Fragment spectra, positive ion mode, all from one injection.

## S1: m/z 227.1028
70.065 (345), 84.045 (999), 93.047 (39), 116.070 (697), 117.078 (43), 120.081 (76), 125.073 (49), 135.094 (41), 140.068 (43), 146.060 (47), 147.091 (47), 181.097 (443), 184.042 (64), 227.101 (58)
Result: The precursor loses CH2O2 (formic acid (or H2O + CO)) to 181.097. Marker ions: 70.065 pyrrolinium (proline/pyrrolidine immonium). [M+H]+ of PyroGlu-Pro (C10H14N2O4); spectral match. O=C1CCC(C(=O)N2CCCC2C(=O)O)N1. Retention 37 s.

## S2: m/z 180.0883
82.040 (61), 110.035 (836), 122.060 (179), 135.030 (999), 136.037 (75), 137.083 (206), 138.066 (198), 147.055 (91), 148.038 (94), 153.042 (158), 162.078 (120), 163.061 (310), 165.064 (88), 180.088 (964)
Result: C7H10N5O+; most likely C7H9N5O as [M+H]+. No structure assigned. Likely class: Imidazopyrimidines. Retention 45 s.
Structure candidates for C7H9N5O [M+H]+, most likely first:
  32% CN(C)c1nc2nc[nH]c2c(=O)[nH]1
  68% something else

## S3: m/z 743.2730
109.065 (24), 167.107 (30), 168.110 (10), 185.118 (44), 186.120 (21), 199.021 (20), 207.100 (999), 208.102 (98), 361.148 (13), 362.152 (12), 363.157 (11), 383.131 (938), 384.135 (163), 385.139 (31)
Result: Unassigned. Retention 149 s.

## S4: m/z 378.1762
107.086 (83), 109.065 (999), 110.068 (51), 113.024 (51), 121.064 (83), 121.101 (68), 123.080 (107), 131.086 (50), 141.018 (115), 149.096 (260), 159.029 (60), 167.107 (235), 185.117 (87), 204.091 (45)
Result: C16H28NO9+; most likely C16H24O9 as [M+NH4]+. No structure assigned. Retention 149 s.

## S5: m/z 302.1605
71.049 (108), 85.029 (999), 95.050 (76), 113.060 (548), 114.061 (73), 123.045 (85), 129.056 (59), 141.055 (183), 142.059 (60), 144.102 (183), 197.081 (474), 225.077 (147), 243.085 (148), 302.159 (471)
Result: Fragments are those of a acylcarnitine. Mass fits CAR 7:2;O2, C14H23NO6, as [M+H]+. Retention 50 s.

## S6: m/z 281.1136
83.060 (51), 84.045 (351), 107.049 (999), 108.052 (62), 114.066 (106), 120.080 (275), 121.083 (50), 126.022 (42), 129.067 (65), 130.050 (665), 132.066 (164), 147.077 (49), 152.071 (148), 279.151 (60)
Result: Main product ions: 130.050 C5H8NO3+, 107.049 C7H7O+. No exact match. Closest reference: FA 9:4 amide of glutamine ([M+H]+ 279.1339), shifted by +1.9793 (+O -CH2). (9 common, 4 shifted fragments) So [M+H]+ of C13H16N2O5. Treat the relationship as a lead only. Retention 42 s.

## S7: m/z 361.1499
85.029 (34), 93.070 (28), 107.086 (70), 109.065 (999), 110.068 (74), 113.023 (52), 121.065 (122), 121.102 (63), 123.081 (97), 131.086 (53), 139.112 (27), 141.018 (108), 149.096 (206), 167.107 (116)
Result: Fragment formulas: 149.096 C10H13O+, 121.065 C8H9O+, 109.065 C7H9O+. C16H25O9+; most likely C16H24O9 as [M+H]+. No structure assigned. Retention 148 s.

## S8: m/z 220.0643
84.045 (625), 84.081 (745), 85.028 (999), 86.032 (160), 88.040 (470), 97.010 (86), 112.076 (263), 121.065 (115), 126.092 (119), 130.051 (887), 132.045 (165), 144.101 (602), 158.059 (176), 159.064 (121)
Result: C8H14NO4S+; most likely C8H13NO4S as [M+H]+. No structure assigned. Retention 27 s.

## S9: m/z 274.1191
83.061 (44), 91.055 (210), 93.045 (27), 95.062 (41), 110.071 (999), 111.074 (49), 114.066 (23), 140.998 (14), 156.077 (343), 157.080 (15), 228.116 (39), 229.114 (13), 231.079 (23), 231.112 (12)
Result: Main product ions: 156.077 C6H10N3O2+, 110.071 C5H8N3+, 91.055 C7H7+. [M+H]+ of C14H15N3O3; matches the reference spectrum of O=C(Cc1ccccc1)NC(Cc1cnc[nH]1)C(=O)O. Retention 55 s.

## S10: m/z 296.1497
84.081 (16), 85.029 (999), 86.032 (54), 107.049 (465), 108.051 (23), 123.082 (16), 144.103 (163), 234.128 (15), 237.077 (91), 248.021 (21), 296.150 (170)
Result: The ion is C15H22NO5+. Retention 92 s.
Structure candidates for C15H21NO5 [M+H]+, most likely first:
  28% 4-hydroxyphenylacetoylcarnitine, C[N+](C)(C)CC(CC(=O)[O-])OC(=O)Cc1ccc(O)cc1
  3% C[N+](C)(C)CC(CC(=O)[O-])OC(=O)Cc1cccc(O)c1 (in silico)
  69% something else

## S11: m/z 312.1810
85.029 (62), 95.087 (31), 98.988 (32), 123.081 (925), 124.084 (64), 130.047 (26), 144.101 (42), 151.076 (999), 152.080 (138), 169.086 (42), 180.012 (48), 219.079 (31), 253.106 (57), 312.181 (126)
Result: The ion is C16H26NO5+. Likely class: Fatty Acyls. Retention 127 s.

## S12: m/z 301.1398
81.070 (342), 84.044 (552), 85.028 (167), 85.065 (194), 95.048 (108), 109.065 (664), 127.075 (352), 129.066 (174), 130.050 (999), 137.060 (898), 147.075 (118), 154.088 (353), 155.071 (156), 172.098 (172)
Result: C13H21N2O6+; most likely C13H20N2O6 as [M+H]+. No structure assigned. Retention 70 s.

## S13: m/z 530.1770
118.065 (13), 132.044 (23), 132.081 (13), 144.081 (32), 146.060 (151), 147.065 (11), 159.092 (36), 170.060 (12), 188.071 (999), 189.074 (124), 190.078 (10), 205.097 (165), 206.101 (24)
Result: No confident match or formula. Retention 63 s.

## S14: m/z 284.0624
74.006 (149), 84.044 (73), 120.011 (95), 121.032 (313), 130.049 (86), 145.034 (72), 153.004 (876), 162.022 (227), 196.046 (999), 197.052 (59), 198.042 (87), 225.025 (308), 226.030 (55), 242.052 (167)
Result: C9H18NO5S2+; most likely C9H17NO5S2 as [M+H]+. No structure assigned. Retention 59 s.
Structure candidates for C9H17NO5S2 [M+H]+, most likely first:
  17% CC(=O)NC(CSCCCS(C)(=O)=O)C(=O)O (in silico)
  83% something else

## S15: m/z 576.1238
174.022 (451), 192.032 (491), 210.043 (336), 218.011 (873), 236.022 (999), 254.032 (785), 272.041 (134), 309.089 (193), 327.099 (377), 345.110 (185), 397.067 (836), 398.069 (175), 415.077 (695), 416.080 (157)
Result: No annotation. Retention 101 s.

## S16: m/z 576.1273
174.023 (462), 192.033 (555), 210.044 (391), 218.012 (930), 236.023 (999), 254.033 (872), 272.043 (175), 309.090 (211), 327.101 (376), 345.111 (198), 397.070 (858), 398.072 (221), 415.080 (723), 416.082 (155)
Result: Unknown. Retention 103 s.

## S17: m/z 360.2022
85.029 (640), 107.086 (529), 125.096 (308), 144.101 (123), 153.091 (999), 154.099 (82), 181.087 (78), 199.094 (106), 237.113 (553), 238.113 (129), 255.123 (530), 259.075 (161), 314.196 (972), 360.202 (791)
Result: C17H30NO7+; most likely C17H29NO7 as [M+H]+. No structure assigned. Likely class: Fatty Acyls. Retention 124 s.

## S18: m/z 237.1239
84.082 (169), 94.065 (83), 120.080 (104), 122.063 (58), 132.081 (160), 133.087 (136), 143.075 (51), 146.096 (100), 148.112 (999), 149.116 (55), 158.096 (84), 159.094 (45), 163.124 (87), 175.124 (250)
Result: Fragment formulas: 175.124 C11H15N2+, 148.112 C10H14N+. The ion is C12H17N2O3+. Retention 53 s.

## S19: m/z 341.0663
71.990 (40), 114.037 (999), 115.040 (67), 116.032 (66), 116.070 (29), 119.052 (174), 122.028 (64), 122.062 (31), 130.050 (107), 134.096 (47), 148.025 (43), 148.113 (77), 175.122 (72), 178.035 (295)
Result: Assigned ions: 178.035 C6H12NOS2+, 130.050 C5H8NO3+, 119.052 C5H11OS+, 114.037 C5H8NS+. C11H21N2O4S3+; most likely C11H20N2O4S3 as [M+H]+. No structure assigned. Retention 153 s.
Structure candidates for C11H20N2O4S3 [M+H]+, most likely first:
  49% Thujan-3-ol, CC(=O)NC(CSC(S)=NCCCC[S+](C)[O-])C(=O)O
  51% something else

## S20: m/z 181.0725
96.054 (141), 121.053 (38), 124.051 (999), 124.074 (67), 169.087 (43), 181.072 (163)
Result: C7H9N4O2+; most likely C7H8N4O2 as [M+H]+. No structure assigned. Retention 65 s.
Structure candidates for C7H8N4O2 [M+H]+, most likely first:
  48% Theophylline, Cn1c(=O)c2[nH]cnc2n(C)c1=O
  26% Paraxanthine, Cn1c(O)nc2ncn(C)c2c1=O
  4% Cn1c2ncnc-2c(O)n(C)c1=O
  22% something else

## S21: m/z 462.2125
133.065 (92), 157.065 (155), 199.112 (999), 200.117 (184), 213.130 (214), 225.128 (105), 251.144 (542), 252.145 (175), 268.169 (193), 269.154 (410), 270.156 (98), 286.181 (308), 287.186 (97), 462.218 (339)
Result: Unknown. Retention 108 s.

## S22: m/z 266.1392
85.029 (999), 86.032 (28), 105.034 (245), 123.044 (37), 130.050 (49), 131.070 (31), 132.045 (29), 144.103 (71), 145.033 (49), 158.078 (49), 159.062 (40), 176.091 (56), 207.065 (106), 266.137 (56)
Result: Fragment formulas: 105.034 C7H5O+, 85.029 C4H5O2+. The ion is C14H20NO4+. Retention 142 s.
Structure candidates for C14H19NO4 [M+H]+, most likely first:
  30% Benzoyl-carnitine, C[N+](C)(C)CC(CC(=O)[O-])OC(=O)c1ccccc1
  70% something else

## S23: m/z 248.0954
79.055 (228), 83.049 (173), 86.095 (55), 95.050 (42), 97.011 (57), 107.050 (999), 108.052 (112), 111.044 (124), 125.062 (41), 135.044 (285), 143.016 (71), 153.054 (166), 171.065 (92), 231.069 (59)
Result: Best ion formula, uncertain: C10H18NO4S+. Retention 56 s.

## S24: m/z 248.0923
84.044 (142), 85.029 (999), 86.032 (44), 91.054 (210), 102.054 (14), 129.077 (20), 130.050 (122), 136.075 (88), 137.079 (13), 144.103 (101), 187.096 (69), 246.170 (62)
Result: C13H14NO4+; most likely C13H13NO4 as [M+H]+. No structure assigned. Retention 122 s.

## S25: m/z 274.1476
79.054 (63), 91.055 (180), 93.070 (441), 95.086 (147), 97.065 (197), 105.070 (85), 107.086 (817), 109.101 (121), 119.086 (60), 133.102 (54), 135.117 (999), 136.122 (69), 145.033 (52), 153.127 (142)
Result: The ion is C13H24NO3S+. Retention 135 s.

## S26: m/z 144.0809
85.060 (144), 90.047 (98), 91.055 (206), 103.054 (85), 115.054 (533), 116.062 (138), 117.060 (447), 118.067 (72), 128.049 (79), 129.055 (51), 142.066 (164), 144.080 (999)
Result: The ion is C10H10N+. Likely class: Indoles and derivatives. Retention 91 s.

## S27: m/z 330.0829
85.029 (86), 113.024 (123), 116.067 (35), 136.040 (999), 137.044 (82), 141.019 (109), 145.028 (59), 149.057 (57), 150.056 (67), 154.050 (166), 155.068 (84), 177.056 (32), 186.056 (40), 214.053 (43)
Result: Fragment formulas: 154.050 C7H8NO3+, 136.040 C7H6NO2+, 113.024 C5H5O3+. C13H16NO9+; most likely C13H15NO9 as [M+H]+. No structure assigned. Retention 55 s.

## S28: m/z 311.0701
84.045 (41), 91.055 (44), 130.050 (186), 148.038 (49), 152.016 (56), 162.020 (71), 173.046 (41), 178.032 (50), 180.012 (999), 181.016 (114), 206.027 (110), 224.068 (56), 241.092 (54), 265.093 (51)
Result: C13H15N2O5S+; most likely C13H14N2O5S as [M+H]+. No structure assigned. Retention 120 s.

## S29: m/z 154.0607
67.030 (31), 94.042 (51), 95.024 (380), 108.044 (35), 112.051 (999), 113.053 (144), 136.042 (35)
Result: C6H8N3O2+; most likely C6H7N3O2 as [M+H]+. No structure assigned. Retention 34 s.
Structure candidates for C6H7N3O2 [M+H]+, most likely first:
  49% N-(2-oxo-1H-pyrimidin-6-yl)acetamide, CC(=O)Nc1ccnc(=O)[nH]1
  3% 1-acetyl-4-aminopyrimidin-2-one, CC(=O)n1ccc(N)nc1=O
  48% something else

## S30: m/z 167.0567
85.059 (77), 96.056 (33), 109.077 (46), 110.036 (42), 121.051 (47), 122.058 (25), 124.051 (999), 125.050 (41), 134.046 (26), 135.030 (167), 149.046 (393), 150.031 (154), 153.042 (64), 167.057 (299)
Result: Peaks explained: 153.042 C5H5N4O2+, 150.031 C6H4N3O2+, 149.046 C6H5N4O+, 135.030 C5H3N4O+, 124.051 C5H6N3O+, 121.051 C5H5N4+. C6H7N4O2+; most likely C6H6N4O2 as [M+H]+. No structure assigned. Retention 26 s.
Structure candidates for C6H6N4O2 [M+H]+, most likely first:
  12% 7-methylxanthine, Cn1cnc2nc(O)nc(O)c21
  5% Cn1c(O)nc(O)c2ncnc1-2 (in silico)
  83% something else

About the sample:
Source: Homo sapiens
Acquired on: maXis
Preparation in this study: Swabs extracted in 90% ethanol; samples injected in 50% MeOH with 1 uM sulfadimethoxine; C18 reversed-phase UHPLC on a Bruker maXis Impact, positive mode MS/MS.
Method: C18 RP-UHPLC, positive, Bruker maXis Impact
Clinical group: pregnant
Material: urine
Treatment: after probiotic supplement
Data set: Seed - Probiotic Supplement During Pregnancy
